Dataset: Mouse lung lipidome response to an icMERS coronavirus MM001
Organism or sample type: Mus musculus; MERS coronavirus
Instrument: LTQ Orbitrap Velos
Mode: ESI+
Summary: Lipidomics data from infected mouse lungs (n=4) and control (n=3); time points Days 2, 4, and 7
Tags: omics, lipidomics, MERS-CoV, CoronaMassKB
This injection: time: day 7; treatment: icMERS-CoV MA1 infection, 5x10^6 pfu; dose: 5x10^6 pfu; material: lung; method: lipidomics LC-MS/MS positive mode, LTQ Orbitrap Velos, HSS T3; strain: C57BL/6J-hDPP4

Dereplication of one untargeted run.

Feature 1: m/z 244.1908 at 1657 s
95.0857 115 C7H11+
97.0650 45 C6H9O+
97.1014 277 C7H13+
107.0857 109 C8H11+
109.1014 43 C8H13+
111.0806 66 C7H11O+
111.1170 61 C8H15+
121.1014 165 C9H13+
125.0962 51 C8H13O+
163.1482 999 C12H19+
181.1587 995 C12H21O+
198.1853 135 C12H24NO+
227.1640 312 C13H23O3+
244.1916 102 C13H26NO3+ precursor
Annotation: The ion is C13H26NO3+.

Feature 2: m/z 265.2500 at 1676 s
95.0857 97 C7H11+
97.1014 107 C7H13+
109.1014 94 C8H13+
111.1171 71 C8H15+
121.1014 60 C9H13+
123.1170 60 C9H15+
135.1169 75 C10H15+
137.1325 40 C10H17+
149.1326 73 C11H17+
151.1482 34 C11H19+
163.1483 51 C12H19+
177.1639 34 C13H21+
247.2421 278 C18H31+
265.2522 999 C18H33O+ precursor
Annotation: The ion is C18H33O+. Likely class: Fatty Acyls.

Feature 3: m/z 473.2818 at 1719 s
263.0468 15
305.0939 108 C16H18O4P+
307.1099 15
319.1095 40 C17H20O4P+
361.1566 596 C20H26O4P+
363.1724 34
375.1725 20
417.2193 999 C24H34O4P+
473.2810 101 C28H42O4P+ precursor
Annotation: Likely formula C28H41O4P ([M+H]+, ion C28H42O4P+). Likely class: Organic phosphoric acids and derivatives.
Structure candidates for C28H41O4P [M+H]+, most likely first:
- CC(C)(C)c1cc2c(c(C(C)(C)C)c1)OP(=O)(O)Oc1c-2cc(C(C)(C)C)cc1C(C)(C)C, p=0.49
- CCCc1cc2c(c(C(C)(C)C)c1)OP(=O)(O)Oc1c(cc(CCC)cc1C(C)(C)C)CC2, p=0.03
- none of these, p=0.48

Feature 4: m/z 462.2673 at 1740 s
126.0221 269 C2H8NO3S+
147.1165 34 C11H15+
159.1168 102 C12H15+
161.1328 75 C12H17+
175.1481 36 C13H19+
199.1478 47 C15H19+
208.0638 96 C7H14NO4S+
213.1634 53 C16H21+
227.1439 36 C16H19O+
227.1795 37 C17H23+
265.1585 48
319.2420 180 C24H31+
337.2530 380 C24H33O+
462.2680 999 C26H40NO4S+ precursor
Annotation: Level 3: related to the [M+H-2H2O]+ ion of Taurodeoxycholic acid, CC(CCC(=O)NCCS(=O)(=O)O)C1CCC2C3CCC4CC(O)CCC4(C)C3CC(O)C12C, with -H2 (-2.0157 Da). (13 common, 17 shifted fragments) That gives C26H40NO4S+. The formula is firmer than the structure.

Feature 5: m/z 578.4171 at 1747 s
104.1072 524 C5H14NO+
125.0000 16
184.0735 999 C5H15NO4P+
258.1102 32
320.2258 11
395.3523 24
560.4081 110 C30H59NO6P+
578.4186 235 C30H61NO7P+ precursor
Annotation: [M+H]+ of LPC 22:1, C30H60NO7P (rule-based lipid annotation).

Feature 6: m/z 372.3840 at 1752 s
102.0915 54 C5H12NO+
116.1070 9
282.3157 15 C19H40N+
283.2633 13
296.3315 327 C20H42N+
300.3263 137 C19H42NO+
311.2946 5
336.3630 16 C23H46N+
354.3731 30 C23H48NO+
372.3837 999 C23H50NO2+ precursor
Annotation: Likely formula C23H49NO2 ([M+H]+, ion C23H50NO2+).

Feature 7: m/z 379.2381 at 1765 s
225.0788 11
251.0818 264 C15H11N2O2+
291.1488 12
308.1526 999 C19H20N2O2+•
309.1604 52 C19H21N2O2+
321.1603 77 C20H21N2O2+
322.1637 42
361.2278 23
379.2387 274 C24H31N2O2+ precursor
Annotation: Likely formula C24H30N2O2 ([M+H]+, ion C24H31N2O2+). Likely class: Anthracenes.
Structure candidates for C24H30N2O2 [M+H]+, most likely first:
- 1,4-bis(pentylamino)anthracene-9,10-dione, CCCCCNc1ccc(NCCCCC)c2c1C(=O)c1ccccc1C2=O, p=0.48
- 1,4-bis(3-methylbutylamino)anthracene-9,10-dione, CC(C)CCNc1ccc(NCCC(C)C)c2c1C(=O)c1ccccc1C2=O, p=0.05
- 1,4-bis(2-methylbutylamino)anthracene-9,10-dione, CCC(C)CNc1ccc(NCC(C)CC)c2c1C(=O)c1ccccc1C2=O, p=0.04
- 1,5-bis(pentylamino)anthracene-9,10-dione, CCCCCNc1cccc2c1C(=O)c1cccc(NCCCCC)c1C2=O, p=0.03
- none of these, p=0.40

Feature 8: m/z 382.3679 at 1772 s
123.0971 43
194.1245 27
239.2985 30
242.2709 27
266.3196 29
294.3464 36
322.3640 91
323.3532 56
336.3828 76
340.3567 96 C22H46NO+
346.4236 76
356.3054 28
364.3577 999 C24H46NO+
365.3586 338
Annotation: The ion is C24H48NO2+.

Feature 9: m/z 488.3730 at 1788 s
135.0804 196 C9H11O+
149.0961 248 C10H13O+
149.1326 108 C11H17+
163.0755 101 C10H11O2+
163.1480 101 C12H19+
177.0909 165 C11H13O2+
181.0857 110 C10H13O3+
187.1481 116 C14H19+
191.1429 171 C13H19O+
205.1585 512 C14H21O+
215.1429 140 C15H19O+
233.1535 999 C15H21O2+
251.1641 786 C15H23O3+
488.3719 170 C30H50NO4+ precursor
Annotation: Likely formula C30H46O4 ([M+NH4]+, ion C30H50NO4+).

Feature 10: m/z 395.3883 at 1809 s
95.0857 430 C7H11+
97.1013 512 C7H13+
109.1013 999 C8H13+
111.1170 591 C8H15+
123.1169 694 C9H15+
125.1326 231 C9H17+
127.1117 151 C8H15O+
137.1325 423 C10H17+
149.1325 215 C11H17+
151.1482 514 C11H19+
165.1637 190 C12H21+
179.1793 95 C13H23+
191.1794 205 C14H23+
193.1949 103 C14H25+
Annotation: Likely formula C26H50O2 ([M+H]+, ion C26H51O2+).

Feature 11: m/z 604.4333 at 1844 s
95.0855 10
104.1071 499 C5H14NO+
124.9999 22
184.0733 999 C5H15NO4P+
258.1100 26
334.2408 14
352.2520 12
421.3684 18
586.4227 85 C32H61NO6P+
604.4330 133 C32H63NO7P+ precursor
Annotation: lysophosphatidylcholine; LPC 24:2; C32H62NO7P; [M+H]+. Double-bond position and branching are not determined.

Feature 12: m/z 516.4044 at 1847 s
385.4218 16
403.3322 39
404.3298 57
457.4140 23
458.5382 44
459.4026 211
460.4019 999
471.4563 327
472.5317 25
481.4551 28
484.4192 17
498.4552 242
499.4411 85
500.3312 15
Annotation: Not annotated.

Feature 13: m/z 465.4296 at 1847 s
95.0857 290 C7H11+
97.1013 226 C7H13+
109.1013 650 C8H13+
111.0805 137 C7H11O+
111.1170 225 C8H15+
121.1013 113 C9H13+
123.1169 466 C9H15+
125.1325 110 C9H17+
137.1325 265 C10H17+
151.1482 392 C11H19+
163.1482 157 C12H19+
191.1794 140 C14H23+
429.4091 164 C30H53O+
447.4201 999 C30H55O2+
Annotation: The ion is C30H57O3+.

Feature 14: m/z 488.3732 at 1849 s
135.0803 244 C9H11O+
149.1325 112 C11H17+
163.1482 167 C12H19+
165.1638 128 C12H21+
181.0858 100 C10H13O3+
187.1472 104 C14H19+
191.1430 138 C13H19O+
195.1377 244 C12H19O2+
205.1584 555 C14H21O+
209.1535 237 C13H21O2+
215.1431 158 C15H19O+
233.1536 999 C15H21O2+
251.1642 992 C15H23O3+
345.2064 166 C21H29O4+
Annotation: Likely formula C30H46O4 ([M+NH4]+, ion C30H50NO4+).

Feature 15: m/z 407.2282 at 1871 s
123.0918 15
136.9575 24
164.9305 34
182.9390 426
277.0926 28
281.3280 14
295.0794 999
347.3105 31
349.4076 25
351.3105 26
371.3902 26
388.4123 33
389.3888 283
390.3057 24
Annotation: Unknown.

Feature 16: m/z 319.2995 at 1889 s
95.0857 176 C7H11+
97.1013 26 C7H13+
109.1013 153 C8H13+
121.1014 44 C9H13+
123.1170 122 C9H15+
135.1169 44 C10H15+
137.1326 70 C10H17+
149.1326 38 C11H17+
151.1483 46 C11H19+
165.1638 27 C12H21+
249.2212 26
263.2369 22 C18H31O+
301.2891 122 C22H37+
319.2997 999 C22H39O+ precursor
Annotation: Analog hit: FA 18:2 | [M+H-H2O]+ | delta +56.0626 | +C4H8. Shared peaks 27, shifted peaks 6. Ion formula C22H39O+. Suggests C4H8 more (longer chain). The formula is firmer than the structure.

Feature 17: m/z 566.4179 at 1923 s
104.1073 590 C5H14NO+
125.0000 13
184.0735 999 C5H15NO4P+
258.1104 29
383.3525 27
548.4078 117 C29H59NO6P+
566.4180 245 C29H61NO7P+ precursor
Annotation: lysophosphatidylcholine; LPC 21:0; C29H60NO7P; [M+H]+.

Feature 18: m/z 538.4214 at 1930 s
104.1073 999 C5H14NO+
125.0001 47 C2H6O4P+
184.0735 273 C5H15NO4P+
538.4236 575 C28H61NO6P+ precursor
Annotation: The ion is C28H61NO6P+.

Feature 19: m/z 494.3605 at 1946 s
104.1073 17
142.0264 12
155.0104 42 C3H8O5P+
184.0733 33
193.1698 26
211.1799 32
322.3470 999 C22H44N+
340.3574 408 C22H46NO+
420.3244 123 C22H47NO4P+
475.4232 13
476.3500 203 C25H51NO5P+
494.3608 193 C25H53NO6P+ precursor
Annotation: Lipid LPE O-20:1 (C25H52NO6P, [M+H]+); chains and positions are not fixed.

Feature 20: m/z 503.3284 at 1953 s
151.1119 52 C10H15O+
185.0363 35
215.0830 35
235.0517 100 C12H12O3P+
241.0992 38
291.1144 544 C16H20O3P+
329.1664 115
335.1402 75 C18H24O4P+
347.1769 999 C20H28O3P+
385.2295 154
391.2031 456 C22H32O4P+
403.2399 89 C24H36O3P+
441.2920 153
447.2657 93 C26H40O4P+
Annotation: Likely formula C30H47O4P ([M+H]+, ion C30H48O4P+). Likely class: Benzene and substituted derivatives.
Structure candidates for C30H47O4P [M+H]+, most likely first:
- bis(2,4-ditert-butylphenyl) 2-hydroxyethyl phosphite, CC(C)(C)c1ccc(OP(OCCO)Oc2ccc(C(C)(C)C)cc2C(C)(C)C)c(C(C)(C)C)c1, p=0.42
- none of these, p=0.58
